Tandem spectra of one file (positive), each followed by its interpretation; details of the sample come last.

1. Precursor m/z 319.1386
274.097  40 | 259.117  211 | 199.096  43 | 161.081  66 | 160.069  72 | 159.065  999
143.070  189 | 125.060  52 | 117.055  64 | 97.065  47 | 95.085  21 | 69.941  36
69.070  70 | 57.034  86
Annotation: Likely formula C14H22O8 ([M+H]+, ion C14H23O8+). Confidence 0.99. tR 4.5 min.
Structure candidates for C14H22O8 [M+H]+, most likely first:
- 0.08 CC(=O)OCC(COC(C)=O)OC(=O)CCCCCC(=O)O (in silico)
- 0.06 CC(=O)OCC(COC(=O)CCCCCC(=O)O)OC(C)=O (in silico)
- 0.86 other
Annotated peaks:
- 57.034 C3H5O+
- 69.070 C5H9+
- 97.065 C6H9O+
- 117.055 C5H9O3+
- 125.060 C7H9O2+
- 143.070 C7H11O3+
- 159.065 C7H11O4+
- 161.081 C7H13O4+
- 199.096 C10H15O4+
- 259.117 C12H19O6+ loss of C2H4O2

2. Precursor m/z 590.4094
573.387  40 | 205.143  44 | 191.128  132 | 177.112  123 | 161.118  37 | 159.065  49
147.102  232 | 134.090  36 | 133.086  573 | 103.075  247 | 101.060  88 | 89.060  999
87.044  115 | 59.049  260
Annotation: Likely formula C27H56O12 ([M+NH4]+, ion C27H60NO12+). Likely class: Organooxygen compounds. Confidence 0.96. tR 4.5 min.
Annotated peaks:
- 59.049 C3H7O+
- 87.044 C4H7O2+
- 89.060 C4H9O2+
- 101.060 C5H9O2+
- 103.075 C5H11O2+
- 133.086 C6H13O3+
- 147.102 C7H15O3+
- 159.065 C7H11O4+
- 177.112 C8H17O4+
- 191.128 C9H19O4+
- 205.143 C10H21O4+
- 573.387 C27H57O12+ loss of NH3

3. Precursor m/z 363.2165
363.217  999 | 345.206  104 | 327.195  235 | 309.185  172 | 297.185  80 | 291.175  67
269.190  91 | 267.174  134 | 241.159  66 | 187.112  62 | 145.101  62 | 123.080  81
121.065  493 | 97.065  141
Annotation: Neutral formula C21H30O5 ([M+H]+); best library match Hydrocortisone, SMILES CC12CCC(=O)C=C1CCC1C2C(O)CC2(C)C1CCC2(O)C(=O)CO. Belongs to Lipids and lipid-like molecules > Steroids and steroid derivatives. tR 4.5 min.
Annotated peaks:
- 97.065 C6H9O+
- 121.065 C8H9O+
- 123.080 C8H11O+
- 145.101 C11H13+
- 187.112 C13H15O+
- 241.159 C17H21O+
- 267.174 C19H23O+ loss of C2H8O4
- 269.190 C19H25O+ loss of C2H6O4
- 291.175 C21H23O+ loss of H8O4
- 297.185 C20H25O2+ loss of CH6O3
- 309.185 C21H25O2+ loss of 3 H2O
- 327.195 C21H27O3+ loss of 2 H2O
- 345.206 C21H29O4+ loss of H2O
- 363.217 C21H31O5+ (precursor)

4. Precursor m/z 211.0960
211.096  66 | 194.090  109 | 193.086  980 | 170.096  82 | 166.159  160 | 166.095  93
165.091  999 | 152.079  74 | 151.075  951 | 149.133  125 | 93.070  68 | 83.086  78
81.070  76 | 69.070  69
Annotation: Likely formula C11H14O4 ([M+H]+, ion C11H15O4+). Likely class: Phenylpropanoic acids. Confidence 0.96. tR 4.5 min.
Structure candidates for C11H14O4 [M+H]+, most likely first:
- 0.38 3-(3,5-dimethoxyphenyl)propanoic acid, COc1cc(CCC(=O)O)cc(OC)c1
- 0.62 other
Annotated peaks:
- 69.070 C5H9+
- 81.070 C6H9+
- 83.086 C6H11+
- 93.070 C7H9+
- 151.075 C9H11O2+ loss of C2H4O2
- 165.091 C10H13O2+ loss of CH2O2
- 193.086 C11H13O3+ loss of H2O
- 211.096 C11H15O4+ (precursor)

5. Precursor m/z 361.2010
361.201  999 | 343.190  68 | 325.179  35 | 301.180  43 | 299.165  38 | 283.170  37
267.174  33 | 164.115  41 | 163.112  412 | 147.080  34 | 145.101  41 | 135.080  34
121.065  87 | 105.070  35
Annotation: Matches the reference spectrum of Cortisone. Formula C21H28O5, ion [M+H]+, structure CC12CCC(=O)C=C1CCC1C2C(=O)CC2(C)C1CCC2(O)C(=O)CO. Isomers are not excluded. Belongs to Lipids and lipid-like molecules / Steroids and steroid derivatives. tR 4.5 min.
Annotated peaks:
- 105.070 C8H9+
- 121.065 C8H9O+
- 135.080 C9H11O+
- 145.101 C11H13+
- 147.080 C10H11O+
- 163.112 C11H15O+
- 267.174 C19H23O+ loss of C2H6O4
- 283.170 C19H23O2+ loss of C2H6O3
- 299.165 C19H23O3+ loss of C2H6O2
- 301.180 C19H25O3+ from *C1(O)CCC2C3CCC4=CC(=O)CCC4(C)C3C(=O)CC21C
- 325.179 C21H25O3+ loss of 2 H2O
- 343.190 C21H27O4+ loss of H2O
- 361.201 C21H29O5+ (precursor)

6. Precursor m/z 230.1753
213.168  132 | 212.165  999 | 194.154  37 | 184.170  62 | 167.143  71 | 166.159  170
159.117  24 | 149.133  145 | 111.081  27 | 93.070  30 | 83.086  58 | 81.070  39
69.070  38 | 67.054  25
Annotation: Likely formula C12H23NO3 ([M+H]+, ion C12H24NO3+). Likely class: Fatty Acyls. Confidence 0.98. tR 4.5 min.
Structure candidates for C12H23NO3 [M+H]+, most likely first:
- 0.21 12-amino-12-oxododecanoic acid, NC(=O)CCCCCCCCCCC(=O)O (in silico)
- 0.79 other
Annotated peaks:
- 83.086 C6H11+
- 149.133 C11H17+ loss of CH7NO3
- 166.159 C11H20N+ loss of CH2O2 + H2O
- 167.143 C11H19O+ loss of CH5NO2
- 184.170 C11H22NO+ loss of CH2O2
- 212.165 C12H22NO2+ loss of H2O

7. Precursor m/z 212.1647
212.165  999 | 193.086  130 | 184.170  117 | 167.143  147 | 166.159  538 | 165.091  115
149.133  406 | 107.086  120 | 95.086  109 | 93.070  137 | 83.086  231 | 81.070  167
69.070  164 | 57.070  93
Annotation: The ion is C12H22NO2+. Confidence 1.00. tR 4.5 min.
Annotated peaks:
- 57.070 C4H9+
- 69.070 C5H9+
- 81.070 C6H9+
- 83.086 C6H11+
- 93.070 C7H9+
- 95.086 C7H11+
- 107.086 C8H11+
- 149.133 C11H17+ loss of CH5NO2
- 166.159 C11H20N+ loss of CH2O2
- 167.143 C11H19O+ loss of CH3NO
- 184.170 C11H22NO+ loss of CO
- 212.165 C12H22NO2+ (precursor)

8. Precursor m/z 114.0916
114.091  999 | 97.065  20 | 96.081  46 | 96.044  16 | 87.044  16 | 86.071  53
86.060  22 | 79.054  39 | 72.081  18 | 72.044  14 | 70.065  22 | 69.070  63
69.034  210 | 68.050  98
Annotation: The ion is C6H12NO+. Confidence 1.00. tR 4.6 min.
Annotated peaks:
- 68.050 C4H6N+ loss of C2H6O
- 69.034 C4H5O+ loss of C2H7N
- 69.070 C5H9+ loss of CH3NO
- 70.065 C4H8N+ loss of C2H4O
- 72.044 C3H6NO+ loss of C3H6
- 72.081 C4H10N+ loss of C2H2O
- 79.054 C6H7+ loss of H2O + NH3
- 86.060 C4H8NO+ loss of C2H4
- 96.081 C6H10N+ loss of H2O
- 97.065 C6H9O+ loss of NH3
- 114.091 C6H12NO+ (precursor)

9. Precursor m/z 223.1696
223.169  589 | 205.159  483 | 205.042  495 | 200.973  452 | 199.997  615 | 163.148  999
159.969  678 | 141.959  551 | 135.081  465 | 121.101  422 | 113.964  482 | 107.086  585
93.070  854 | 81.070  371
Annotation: The ion is C14H23O2+. Confidence 0.97. tR 4.6 min.
Annotated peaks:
- 81.070 C6H9+
- 93.070 C7H9+
- 107.086 C8H11+
- 121.101 C9H13+
- 135.081 C9H11O+ loss of C5H12O
- 163.148 C12H19+ loss of C2H4O2
- 205.159 C14H21O+ loss of H2O
- 223.169 C14H23O2+ (precursor)

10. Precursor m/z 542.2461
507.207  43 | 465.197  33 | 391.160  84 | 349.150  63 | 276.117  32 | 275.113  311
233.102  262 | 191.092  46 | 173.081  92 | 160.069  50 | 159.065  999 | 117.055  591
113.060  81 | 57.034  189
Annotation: Likely formula C22H36O14 ([M+NH4]+, ion C22H40NO14+). Likely class: Glycerolipids. Confidence 0.97. tR 4.6 min.
Annotated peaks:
- 57.034 C3H5O+
- 113.060 C6H9O2+
- 117.055 C5H9O3+
- 159.065 C7H11O4+
- 173.081 C8H13O4+
- 191.092 C8H15O5+
- 233.102 C10H17O6+
- 275.113 C12H19O7+
- 349.150 C15H25O9+
- 391.160 C17H27O10+
- 507.207 C22H35O13+ loss of H2O + NH3

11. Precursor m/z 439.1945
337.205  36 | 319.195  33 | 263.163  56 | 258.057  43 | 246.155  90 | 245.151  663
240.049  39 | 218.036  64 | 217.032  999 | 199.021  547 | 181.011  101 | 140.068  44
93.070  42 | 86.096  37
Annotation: Likely formula C20H32O9 ([M+Na]+, ion C20H32NaO9+). Confidence 0.97. tR 4.6 min.
Annotated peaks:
- 93.070 C7H9+
- 181.011 C6H6NaO5+
- 199.021 C6H8NaO6+
- 217.032 C6H10NaO7+
- 245.151 C14H22NaO2+
- 263.163 C14H24NaO3+

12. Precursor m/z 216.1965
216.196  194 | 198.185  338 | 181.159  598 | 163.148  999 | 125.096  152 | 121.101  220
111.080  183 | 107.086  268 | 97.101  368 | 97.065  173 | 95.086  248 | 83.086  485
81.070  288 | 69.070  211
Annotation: The ion is C12H26NO2+. Likely class: Fatty Acyls. Confidence 1.00. tR 4.6 min.
Annotated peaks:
- 69.070 C5H9+
- 81.070 C6H9+
- 83.086 C6H11+
- 95.086 C7H11+
- 97.065 C6H9O+
- 97.101 C7H13+
- 107.086 C8H11+
- 111.080 C7H11O+
- 121.101 C9H13+ loss of C3H13NO2
- 163.148 C12H19+ loss of 2 H2O + NH3
- 181.159 C12H21O+ loss of H2O + NH3
- 198.185 C12H24NO+ loss of H2O
- 216.196 C12H26NO2+ (precursor)

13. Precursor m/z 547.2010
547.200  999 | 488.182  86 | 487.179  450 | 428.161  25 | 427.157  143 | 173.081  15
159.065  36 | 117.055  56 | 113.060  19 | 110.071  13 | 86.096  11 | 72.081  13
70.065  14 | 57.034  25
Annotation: Likely formula C22H36O14 ([M+Na]+, ion C22H36NaO14+). Likely class: Glycerolipids. Confidence 0.98. tR 4.6 min.
Annotated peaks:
- 57.034 C3H5O+
- 113.060 C6H9O2+
- 117.055 C5H9O3+
- 159.065 C7H11O4+
- 427.157 C18H28NaO10+
- 487.179 C20H32NaO12+ loss of C2H4O2
- 547.200 C22H36NaO14+ (precursor)

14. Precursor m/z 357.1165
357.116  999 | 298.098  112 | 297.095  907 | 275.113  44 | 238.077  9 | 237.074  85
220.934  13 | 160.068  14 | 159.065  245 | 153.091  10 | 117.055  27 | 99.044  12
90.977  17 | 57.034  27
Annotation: Likely formula C14H22O9 ([M+Na]+, ion C14H22NaO9+). Confidence 0.99. tR 4.6 min.
Structure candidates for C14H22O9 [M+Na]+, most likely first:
- 0.43 [2-acetyloxy-3-(2,3-diacetyloxypropoxy)propyl] acetate, CC(=O)OCC(COCC(COC(C)=O)OC(C)=O)OC(C)=O
- 0.13 CC(=O)OCC(COC(C)=O)OCC(COC(C)=O)OC(C)=O
- 0.09 CC(=O)OCC(COC(C)=O)OC(COC(C)=O)COC(C)=O
- 0.35 other
Annotated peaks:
- 159.065 C7H11O4+
- 237.074 C10H14NaO5+
- 275.113 C12H19O7+ loss of C2H3NaO2
- 297.095 C12H18NaO7+ loss of C2H4O2
- 357.116 C14H22NaO9+ (precursor)

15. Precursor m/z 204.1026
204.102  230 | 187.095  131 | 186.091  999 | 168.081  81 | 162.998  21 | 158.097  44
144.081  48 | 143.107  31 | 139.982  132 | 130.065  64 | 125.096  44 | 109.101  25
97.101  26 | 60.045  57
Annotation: Level 3: C12H13NO2 | [M+H]+ | Indole-3-butyric acid or isomer | c1cccc2[nH]cc(CCCC(=O)O)c12. (Indoles and derivatives). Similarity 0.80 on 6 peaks. tR 4.7 min.
Annotated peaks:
- 130.065 C9H8N+ loss of C3H6O2
- 144.081 C10H10N+ loss of C2H4O2
- 158.097 C11H12N+ loss of CH2O2
- 168.081 C12H10N+ loss of 2 H2O
- 186.091 C12H12NO+ loss of H2O
- 204.102 C12H14NO2+ (precursor)

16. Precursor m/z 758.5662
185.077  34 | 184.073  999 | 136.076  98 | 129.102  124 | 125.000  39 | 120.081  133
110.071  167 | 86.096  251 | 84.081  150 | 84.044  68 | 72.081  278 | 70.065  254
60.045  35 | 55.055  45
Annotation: Fragments are those of a phosphatidylcholine. Mass fits PC 34:2, C42H80NO8P, as [M+H]+. tR 4.8 min.
Annotated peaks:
- 55.055 C4H7+
- 70.065 C4H8N+
- 72.081 C4H10N+
- 84.044 C4H6NO+
- 84.081 C5H10N+
- 86.096 C5H12N+
- 120.081 C8H10N+
- 136.076 C8H10NO+
- 184.073 C5H15NO4P+

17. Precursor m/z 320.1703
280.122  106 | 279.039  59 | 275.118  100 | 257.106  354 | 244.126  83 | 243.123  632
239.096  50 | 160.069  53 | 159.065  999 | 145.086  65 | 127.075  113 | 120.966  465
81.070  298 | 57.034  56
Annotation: Likely formula C14H22O7 ([M+NH4]+, ion C14H26NO7+). Likely class: Glycerolipids. Confidence 0.96. tR 4.8 min.
Annotated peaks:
- 57.034 C3H5O+
- 81.070 C6H9+
- 127.075 C7H11O2+
- 145.086 C7H13O3+
- 159.065 C7H11O4+
- 243.123 C12H19O5+ loss of C2H7NO2

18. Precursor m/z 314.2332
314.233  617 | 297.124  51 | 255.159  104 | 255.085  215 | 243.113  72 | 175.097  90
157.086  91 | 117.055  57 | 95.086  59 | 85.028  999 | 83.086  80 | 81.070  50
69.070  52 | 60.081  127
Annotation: Lipid: CAR 10:1 (C17H31NO4, [M+H]+). tR 4.8 min.
Annotated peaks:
- 60.081 C3H10N+
- 69.070 C5H9+
- 81.070 C6H9+
- 83.086 C6H11+
- 85.028 C4H5O2+
- 95.086 C7H11+
- 117.055 C5H9O3+
- 157.086 C8H13O3+
- 175.097 C8H15O4+
- 255.159 C14H23O4+ loss of C3H9N
- 314.233 C17H32NO4+ (precursor)

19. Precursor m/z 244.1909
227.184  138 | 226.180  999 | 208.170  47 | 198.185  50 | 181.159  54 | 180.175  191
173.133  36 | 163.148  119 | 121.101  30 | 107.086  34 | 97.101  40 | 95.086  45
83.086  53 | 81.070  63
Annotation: Likely formula C13H25NO3 ([M+H]+, ion C13H26NO3+). Likely class: Fatty Acyls. Confidence 0.98. tR 4.9 min.
Structure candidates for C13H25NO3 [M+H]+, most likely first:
- 0.21 13-amino-13-oxotridecanoic acid, NC(=O)CCCCCCCCCCCC(=O)O (in silico)
- 0.79 other
Annotated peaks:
- 81.070 C6H9+
- 83.086 C6H11+
- 95.086 C7H11+
- 97.101 C7H13+
- 163.148 C12H19+ loss of CH7NO3
- 180.175 C12H22N+ loss of CH2O2 + H2O
- 181.159 C12H21O+ loss of CH5NO2
- 198.185 C12H24NO+ loss of CH2O2
- 208.170 C13H22NO+ loss of 2 H2O
- 226.180 C13H24NO2+ loss of H2O

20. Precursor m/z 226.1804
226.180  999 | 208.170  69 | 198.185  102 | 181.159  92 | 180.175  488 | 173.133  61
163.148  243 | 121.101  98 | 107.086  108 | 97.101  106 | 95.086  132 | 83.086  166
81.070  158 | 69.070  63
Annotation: The ion is C13H24NO2+. Confidence 1.00. tR 4.9 min.
Annotated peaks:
- 69.070 C5H9+
- 81.070 C6H9+
- 83.086 C6H11+
- 95.086 C7H11+
- 97.101 C7H13+
- 107.086 C8H11+
- 121.101 C9H13+
- 163.148 C12H19+ loss of CH5NO2
- 173.133 C13H17+ loss of 2 H2O + NH3
- 180.175 C12H22N+ loss of CH2O2
- 181.159 C12H21O+ loss of CH3NO
- 198.185 C12H24NO+ loss of CO
- 208.170 C13H22NO+ loss of H2O
- 226.180 C13H24NO2+ (precursor)

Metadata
Organism: Baboon
Instrument: Q Exactive
Study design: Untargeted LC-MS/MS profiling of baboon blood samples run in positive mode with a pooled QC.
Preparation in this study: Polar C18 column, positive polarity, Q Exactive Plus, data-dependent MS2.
Sample: method: Polar C18, positive polarity, Q Exactive Plus, ddMS2; material: blood
Dataset: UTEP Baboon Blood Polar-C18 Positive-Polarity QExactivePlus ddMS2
